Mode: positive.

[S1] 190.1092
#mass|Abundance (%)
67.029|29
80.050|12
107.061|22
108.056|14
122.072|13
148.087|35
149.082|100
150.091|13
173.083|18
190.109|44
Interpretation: The ion is C9H12N5+. Estimated probability 0.99. Observed at 448 s.
Peak formulas, by exact mass: m/z 67.029 C3H3N2+; m/z 80.050 C5H6N+; m/z 107.061 C6H7N2+ (loss of C3H5N3); m/z 108.056 C5H6N3+ (loss of C4H6N2); m/z 122.072 C6H8N3+ (loss of C3H4N2); m/z 148.087 C8H10N3+ (loss of CH2N2); m/z 149.082 C7H9N4+ (loss of C2H3N); m/z 150.091 C7H10N4+•; m/z 173.083 C9H9N4+ (loss of NH3); m/z 190.109 precursor

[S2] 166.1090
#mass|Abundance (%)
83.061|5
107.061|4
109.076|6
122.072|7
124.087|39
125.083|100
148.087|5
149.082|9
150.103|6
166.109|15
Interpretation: The ion is C7H12N5+. Estimated probability 1.00. Observed at 448 s.
Peak formulas, by exact mass: m/z 83.061 C4H7N2+ (loss of C3H5N3); m/z 109.076 C6H9N2+ (loss of CH3N3); m/z 122.072 C6H8N3+ (loss of CH4N2); m/z 124.087 C6H10N3+ (loss of CH2N2); m/z 125.083 C5H9N4+ (loss of C2H3N); m/z 149.082 C7H9N4+ (loss of NH3); m/z 166.109 precursor

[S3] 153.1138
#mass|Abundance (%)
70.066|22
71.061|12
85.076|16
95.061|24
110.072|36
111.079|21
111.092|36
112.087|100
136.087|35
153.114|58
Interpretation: The ion is C7H13N4+. Estimated probability 1.00. Observed at 450 s.
Peak formulas, by exact mass: m/z 70.066 C4H8N+ (loss of C3H5N3); m/z 71.061 C3H7N2+ (loss of C4H6N2); m/z 85.076 C4H9N2+ (loss of C3H4N2); m/z 95.061 C5H7N2+ (loss of C2H6N2); m/z 110.072 C5H8N3+ (loss of C2H5N); m/z 111.092 C6H11N2+ (loss of CH2N2); m/z 112.087 C5H10N3+ (loss of C2H3N); m/z 136.087 C7H10N3+ (loss of NH3); m/z 153.114 precursor

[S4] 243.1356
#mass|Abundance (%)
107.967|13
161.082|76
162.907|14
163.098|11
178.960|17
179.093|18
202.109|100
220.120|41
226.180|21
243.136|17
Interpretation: The ion is C12H15N6+. Another ion of the same compound would help confirm this. Estimated probability 0.96. Observed at 450 s.
Peak formulas, by exact mass: m/z 161.082 C8H9N4+ (loss of C4H6N2); m/z 163.098 C8H11N4+ (loss of C4H4N2); m/z 202.109 C10H12N5+ (loss of C2H3N); m/z 243.136 precursor

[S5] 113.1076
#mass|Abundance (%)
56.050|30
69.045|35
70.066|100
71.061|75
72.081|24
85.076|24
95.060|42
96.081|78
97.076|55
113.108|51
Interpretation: Ion C6H13N2+, likely [M+H]+ of C6H12N2; structure open. Estimated probability 0.95. Observed at 450 s.
Peak formulas, by exact mass: m/z 56.050 C3H6N+ (loss of C3H7N); m/z 69.045 C3H5N2+ (loss of C3H8); m/z 70.066 C4H8N+ (loss of C2H5N); m/z 71.061 C3H7N2+ (loss of C3H6); m/z 72.081 C4H10N+ (loss of C2H3N); m/z 85.076 C4H9N2+ (loss of C2H4); m/z 96.081 C6H10N+ (loss of NH3); m/z 97.076 C5H9N2+ (loss of CH4); m/z 113.108 precursor

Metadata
Source: Homo sapiens
Acquired on: Q Exactive
Study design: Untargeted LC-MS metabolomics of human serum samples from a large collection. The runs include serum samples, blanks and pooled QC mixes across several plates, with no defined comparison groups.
Material: serum
Dataset: U19 T1000 Serum Untargeted Metabolomics
